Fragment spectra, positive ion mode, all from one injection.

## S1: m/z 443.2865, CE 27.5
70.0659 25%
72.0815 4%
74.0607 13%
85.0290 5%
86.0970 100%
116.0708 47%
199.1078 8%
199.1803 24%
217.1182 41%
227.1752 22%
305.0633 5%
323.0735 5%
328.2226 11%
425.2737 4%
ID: C21H39N4O6+; most likely C21H38N4O6 as [M+H]+. No structure assigned. Confidence 0.99.
Assigned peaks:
  70.0659 = C4H8N+
  72.0815 = C4H10N+
  74.0607 = C3H8NO+
  85.0290 = C4H5O2+
  86.0970 = C5H12N+
  116.0708 = C5H10NO2+
  199.1078 = C9H15N2O3+
  199.1803 = C11H23N2O+
  217.1182 = C9H17N2O4+
  227.1752 = C12H23N2O2+
  328.2226 = C16H30N3O4+

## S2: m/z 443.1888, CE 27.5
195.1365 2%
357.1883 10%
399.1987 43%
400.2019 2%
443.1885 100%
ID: C19H32NaO10+; most likely C19H32O10 as [M+Na]+. No structure assigned. Confidence 0.97.
Assigned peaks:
  195.1365 = C10H20NaO2+
  357.1883 = C16H30NaO7+
  399.1987 = C18H32NaO8+
  443.1885 = C19H32NaO10+ (precursor)

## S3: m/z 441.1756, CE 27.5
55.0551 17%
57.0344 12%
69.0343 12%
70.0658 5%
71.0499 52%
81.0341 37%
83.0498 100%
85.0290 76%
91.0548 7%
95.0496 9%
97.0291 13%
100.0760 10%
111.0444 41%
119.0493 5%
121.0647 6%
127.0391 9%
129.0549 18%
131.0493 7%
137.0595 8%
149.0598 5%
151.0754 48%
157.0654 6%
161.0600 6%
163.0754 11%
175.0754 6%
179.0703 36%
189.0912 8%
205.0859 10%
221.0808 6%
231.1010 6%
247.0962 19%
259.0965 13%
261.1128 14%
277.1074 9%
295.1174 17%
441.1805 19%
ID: Composition C21H29O10+; not identified further. Confidence 0.99.
Assigned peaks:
  55.0551 = C4H7+
  57.0344 = C3H5O+
  69.0343 = C4H5O+
  71.0499 = C4H7O+
  81.0341 = C5H5O+
  83.0498 = C5H7O+
  85.0290 = C4H5O2+
  91.0548 = C7H7+
  95.0496 = C6H7O+
  97.0291 = C5H5O2+
  111.0444 = C6H7O2+
  119.0493 = C8H7O+
  121.0647 = C8H9O+
  127.0391 = C6H7O3+
  129.0549 = C6H9O3+
  131.0493 = C9H7O+
  137.0595 = C8H9O2+
  149.0598 = C9H9O2+
  151.0754 = C9H11O2+
  157.0654 = C11H9O+
  161.0600 = C10H9O2+
  163.0754 = C10H11O2+
  175.0754 = C11H11O2+
  179.0703 = C10H11O3+
  189.0912 = C12H13O2+
  205.0859 = C12H13O3+
  221.0808 = C12H13O4+
  231.1010 = C14H15O3+
  247.0962 = C14H15O4+
  259.0965 = C15H15O4+
  261.1128 = C15H17O4+
  277.1074 = C15H17O5+
  295.1174 = C15H19O6+
  441.1805 = C21H29O10+ (precursor)

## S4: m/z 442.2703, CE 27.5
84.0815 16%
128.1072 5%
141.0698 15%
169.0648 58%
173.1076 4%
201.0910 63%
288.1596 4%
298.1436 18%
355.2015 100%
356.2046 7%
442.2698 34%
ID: C25H36N3O4+; most likely C25H35N3O4 as [M+H]+. No structure assigned. Confidence 0.95.
Assigned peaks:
  84.0815 = C5H10N+
  128.1072 = C7H14NO+
  141.0698 = C11H9+
  169.0648 = C12H9O+
  173.1076 = C11H13N2+
  201.0910 = C13H13O2+
  288.1596 = C17H22NO3+
  298.1436 = C18H20NO3+
  355.2015 = C21H27N2O3+
  442.2698 = C25H36N3O4+ (precursor)

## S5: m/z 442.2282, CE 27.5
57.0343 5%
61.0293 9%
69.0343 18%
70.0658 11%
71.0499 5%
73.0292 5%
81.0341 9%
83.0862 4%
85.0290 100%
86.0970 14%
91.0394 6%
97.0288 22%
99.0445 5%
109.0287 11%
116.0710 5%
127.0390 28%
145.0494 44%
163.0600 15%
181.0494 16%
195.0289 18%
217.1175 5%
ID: C18H36NO11+; most likely C18H32O11 as [M+NH4]+. No structure assigned. Likely class: Fatty Acyls. Confidence 0.95.
Assigned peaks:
  57.0343 = C3H5O+
  61.0293 = C2H5O2+
  69.0343 = C4H5O+
  71.0499 = C4H7O+
  73.0292 = C3H5O2+
  81.0341 = C5H5O+
  83.0862 = C6H11+
  85.0290 = C4H5O2+
  91.0394 = C3H7O3+
  97.0288 = C5H5O2+
  99.0445 = C5H7O2+
  109.0287 = C6H5O2+
  127.0390 = C6H7O3+
  145.0494 = C6H9O4+
  163.0600 = C6H11O5+
  181.0494 = C9H9O4+
  195.0289 = C9H7O5+

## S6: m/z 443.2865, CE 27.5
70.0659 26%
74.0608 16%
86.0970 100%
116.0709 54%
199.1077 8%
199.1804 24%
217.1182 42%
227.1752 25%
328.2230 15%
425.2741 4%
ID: C21H39N4O6+; most likely C21H38N4O6 as [M+H]+. No structure assigned. Confidence 1.00.
Assigned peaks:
  70.0659 = C4H8N+
  74.0608 = C3H8NO+
  86.0970 = C5H12N+
  116.0709 = C5H10NO2+
  199.1077 = C9H15N2O3+
  199.1804 = C11H23N2O+
  217.1182 = C9H17N2O4+
  227.1752 = C12H23N2O2+
  328.2230 = C16H30N3O4+

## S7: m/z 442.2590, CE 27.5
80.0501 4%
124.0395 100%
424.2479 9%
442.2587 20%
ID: Composition C26H36NO5+; not identified further. Confidence 0.98.
Assigned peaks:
  80.0501 = C5H6N+
  124.0395 = C6H6NO2+
  424.2479 = C26H34NO4+
  442.2587 = C26H36NO5+ (precursor)

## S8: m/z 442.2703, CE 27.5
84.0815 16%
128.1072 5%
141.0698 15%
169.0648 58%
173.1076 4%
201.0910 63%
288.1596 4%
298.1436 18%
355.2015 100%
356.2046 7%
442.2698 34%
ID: C25H36N3O4+; most likely C25H35N3O4 as [M+H]+. No structure assigned. Confidence 0.95.
Assigned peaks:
  84.0815 = C5H10N+
  128.1072 = C7H14NO+
  141.0698 = C11H9+
  169.0648 = C12H9O+
  173.1076 = C11H13N2+
  201.0910 = C13H13O2+
  288.1596 = C17H22NO3+
  298.1436 = C18H20NO3+
  355.2015 = C21H27N2O3+
  442.2698 = C25H36N3O4+ (precursor)

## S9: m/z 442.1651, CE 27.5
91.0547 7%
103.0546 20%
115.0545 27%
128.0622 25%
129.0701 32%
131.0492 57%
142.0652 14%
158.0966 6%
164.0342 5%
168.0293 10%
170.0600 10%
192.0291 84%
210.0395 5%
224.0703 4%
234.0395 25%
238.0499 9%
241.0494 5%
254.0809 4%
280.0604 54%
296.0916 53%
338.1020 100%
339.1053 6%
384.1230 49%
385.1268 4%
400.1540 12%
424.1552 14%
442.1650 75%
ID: Tentative composition C27H24NO5+. Confidence 0.77.
Assigned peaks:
  91.0547 = C7H7+
  103.0546 = C8H7+
  115.0545 = C9H7+
  128.0622 = C10H8+•
  129.0701 = C10H9+
  131.0492 = C9H7O+
  142.0652 = C10H8N+
  158.0966 = C11H12N+
  164.0342 = C8H6NO3+
  168.0293 = C7H6NO4+
  170.0600 = C11H8NO+
  192.0291 = C9H6NO4+
  210.0395 = C9H8NO5+
  224.0703 = C14H10NO2+
  234.0395 = C11H8NO5+
  238.0499 = C14H8NO3+
  241.0494 = C14H9O4+
  254.0809 = C15H12NO3+
  280.0604 = C16H10NO4+
  296.0916 = C17H14NO4+
  338.1020 = C19H16NO5+
  384.1230 = C24H18NO4+
  400.1540 = C25H22NO4+
  424.1552 = C27H22NO4+
  442.1650 = C27H24NO5+ (precursor)

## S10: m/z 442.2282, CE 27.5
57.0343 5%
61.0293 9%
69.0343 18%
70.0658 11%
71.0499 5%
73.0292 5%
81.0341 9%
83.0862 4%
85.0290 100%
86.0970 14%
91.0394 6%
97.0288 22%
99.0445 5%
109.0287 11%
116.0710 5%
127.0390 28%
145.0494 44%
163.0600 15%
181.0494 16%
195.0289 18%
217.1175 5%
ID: C18H36NO11+; most likely C18H32O11 as [M+NH4]+. No structure assigned. Likely class: Fatty Acyls. Confidence 0.95.
Assigned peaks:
  57.0343 = C3H5O+
  61.0293 = C2H5O2+
  69.0343 = C4H5O+
  71.0499 = C4H7O+
  73.0292 = C3H5O2+
  81.0341 = C5H5O+
  83.0862 = C6H11+
  85.0290 = C4H5O2+
  91.0394 = C3H7O3+
  97.0288 = C5H5O2+
  99.0445 = C5H7O2+
  109.0287 = C6H5O2+
  127.0390 = C6H7O3+
  145.0494 = C6H9O4+
  163.0600 = C6H11O5+
  181.0494 = C9H9O4+
  195.0289 = C9H7O5+

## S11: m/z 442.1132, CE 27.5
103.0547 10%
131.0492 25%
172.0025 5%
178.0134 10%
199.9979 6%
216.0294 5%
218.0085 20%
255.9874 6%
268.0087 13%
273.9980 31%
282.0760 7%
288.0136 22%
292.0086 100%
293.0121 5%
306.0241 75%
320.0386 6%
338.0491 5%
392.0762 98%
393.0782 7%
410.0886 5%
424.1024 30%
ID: The ion is best explained as C22H20NO9+.
Assigned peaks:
  103.0547 = C8H7+
  131.0492 = C9H7O+
  216.0294 = C11H6NO4+
  268.0087 = C10H6NO8+
  282.0760 = C16H12NO4+
  306.0241 = C13H8NO8+
  392.0762 = C21H14NO7+
  410.0886 = C21H16NO8+
  424.1024 = C22H18NO8+

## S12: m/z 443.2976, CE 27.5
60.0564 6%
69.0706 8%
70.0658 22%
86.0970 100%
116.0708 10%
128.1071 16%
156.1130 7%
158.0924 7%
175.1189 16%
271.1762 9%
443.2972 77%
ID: C20H39N6O5+; most likely C20H38N6O5 as [M+H]+. No structure assigned. Confidence 0.99.
Assigned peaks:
  69.0706 = C5H9+
  70.0658 = C4H8N+
  86.0970 = C5H12N+
  116.0708 = C5H10NO2+
  128.1071 = C7H14NO+
  156.1130 = C7H14N3O+
  158.0924 = C6H12N3O2+
  175.1189 = C6H15N4O2+
  271.1762 = C12H23N4O3+
  443.2972 = C20H39N6O5+ (precursor)
Candidates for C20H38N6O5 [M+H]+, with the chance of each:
  30% Leupeptin acid, CC(=O)NC(CC(C)C)C(=O)NC(CC(C)C)C(=O)NC(CCCN=C(N)N)C(=O)O
  70% none of these

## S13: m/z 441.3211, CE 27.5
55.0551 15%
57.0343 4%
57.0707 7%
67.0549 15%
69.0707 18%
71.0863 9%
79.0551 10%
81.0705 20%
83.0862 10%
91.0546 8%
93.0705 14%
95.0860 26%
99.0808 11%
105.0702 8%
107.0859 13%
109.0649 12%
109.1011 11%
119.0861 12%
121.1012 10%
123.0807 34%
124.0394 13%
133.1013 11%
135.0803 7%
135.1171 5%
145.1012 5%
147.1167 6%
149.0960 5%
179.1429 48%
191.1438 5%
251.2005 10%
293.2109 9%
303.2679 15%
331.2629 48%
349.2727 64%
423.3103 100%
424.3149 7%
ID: C25H45O6+; most likely C25H44O6 as [M+H]+. No structure assigned. Confidence 0.94.
Assigned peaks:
  55.0551 = C4H7+
  57.0343 = C3H5O+
  57.0707 = C4H9+
  67.0549 = C5H7+
  69.0707 = C5H9+
  71.0863 = C5H11+
  79.0551 = C6H7+
  81.0705 = C6H9+
  83.0862 = C6H11+
  91.0546 = C7H7+
  93.0705 = C7H9+
  95.0860 = C7H11+
  99.0808 = C6H11O+
  105.0702 = C8H9+
  107.0859 = C8H11+
  109.0649 = C7H9O+
  109.1011 = C8H13+
  119.0861 = C9H11+
  121.1012 = C9H13+
  123.0807 = C8H11O+
  133.1013 = C10H13+
  135.0803 = C9H11O+
  135.1171 = C10H15+
  145.1012 = C11H13+
  147.1167 = C11H15+
  149.0960 = C10H13O+
  179.1429 = C12H19O+
  191.1438 = C13H19O+
  251.2005 = C16H27O2+
  293.2109 = C18H29O3+
  303.2679 = C21H35O+
  331.2629 = C22H35O2+
  423.3103 = C25H43O5+
Candidates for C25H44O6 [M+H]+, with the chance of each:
  11% 2,3-dihydroxypropyl (Z)-9,10-diacetyloctadec-9-enoate, CCCCCCCCC(C(C)=O)=C(CCCCCCCC(=O)OCC(O)CO)C(C)=O
  89% none of these

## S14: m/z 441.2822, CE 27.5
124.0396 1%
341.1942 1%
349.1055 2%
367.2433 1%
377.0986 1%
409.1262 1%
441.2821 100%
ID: Unassigned.

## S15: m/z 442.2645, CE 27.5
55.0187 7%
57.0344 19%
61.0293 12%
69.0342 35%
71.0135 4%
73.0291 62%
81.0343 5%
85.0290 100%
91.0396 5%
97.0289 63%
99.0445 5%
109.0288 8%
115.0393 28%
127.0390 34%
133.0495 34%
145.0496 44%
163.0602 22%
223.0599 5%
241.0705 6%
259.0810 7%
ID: [M+NH4]+ of 2-octoxy-6-[[(2S,3R,4S,5R)-3,4,5-trihydroxyoxan-2-yl]oxymethyl]oxane-3,4,5-triol (C19H36O10); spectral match. CCCCCCCCOC1OC(COC2OCC(O)C(O)C2O)C(O)C(O)C1O Isomers are not excluded.
Assigned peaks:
  55.0187 = C3H3O+
  57.0344 = C3H5O+
  61.0293 = C2H5O2+
  69.0342 = C4H5O+
  73.0291 = C3H5O2+
  81.0343 = C5H5O+
  85.0290 = C4H5O2+
  91.0396 = C3H7O3+
  97.0289 = C5H5O2+
  99.0445 = C5H7O2+
  109.0288 = C6H5O2+
  115.0393 = C5H7O3+
  127.0390 = C6H7O3+
  133.0495 = C5H9O4+
  145.0496 = C6H9O4+
  163.0602 = C6H11O5+
  223.0599 = C11H11O5+
  241.0705 = C11H13O6+

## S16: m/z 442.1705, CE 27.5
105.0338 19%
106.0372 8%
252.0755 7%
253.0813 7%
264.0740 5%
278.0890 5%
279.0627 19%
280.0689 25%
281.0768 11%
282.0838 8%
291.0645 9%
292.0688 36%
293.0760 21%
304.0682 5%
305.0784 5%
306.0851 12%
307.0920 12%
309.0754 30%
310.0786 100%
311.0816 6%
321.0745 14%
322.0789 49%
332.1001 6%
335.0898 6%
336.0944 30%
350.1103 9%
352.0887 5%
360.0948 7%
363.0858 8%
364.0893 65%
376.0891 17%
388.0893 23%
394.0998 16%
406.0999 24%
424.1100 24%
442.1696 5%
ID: Unassigned.

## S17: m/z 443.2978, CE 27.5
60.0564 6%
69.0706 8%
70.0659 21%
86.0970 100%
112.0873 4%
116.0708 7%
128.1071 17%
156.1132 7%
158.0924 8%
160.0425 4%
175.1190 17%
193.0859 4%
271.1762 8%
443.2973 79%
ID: C20H39N6O5+; most likely C20H38N6O5 as [M+H]+. No structure assigned. Confidence 0.98.
Assigned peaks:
  69.0706 = C5H9+
  70.0659 = C4H8N+
  86.0970 = C5H12N+
  112.0873 = C5H10N3+
  116.0708 = C5H10NO2+
  128.1071 = C7H14NO+
  156.1132 = C7H14N3O+
  158.0924 = C6H12N3O2+
  175.1190 = C6H15N4O2+
  193.0859 = C11H13O3+
  271.1762 = C12H23N4O3+
  443.2973 = C20H39N6O5+ (precursor)
Candidates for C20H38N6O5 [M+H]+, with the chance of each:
  30% Leupeptin acid, CC(=O)NC(CC(C)C)C(=O)NC(CC(C)C)C(=O)NC(CCCN=C(N)N)C(=O)O
  70% none of these

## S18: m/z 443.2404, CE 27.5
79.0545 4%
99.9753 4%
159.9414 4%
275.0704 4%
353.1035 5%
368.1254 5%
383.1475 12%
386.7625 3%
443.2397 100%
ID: No confident match or formula.

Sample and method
Study organism: Scutellaria barbata
Mass spectrometer: Q Exactive
Study: Reference metabolome of Scutellaria barbata, several tissues, redundant spectra removed
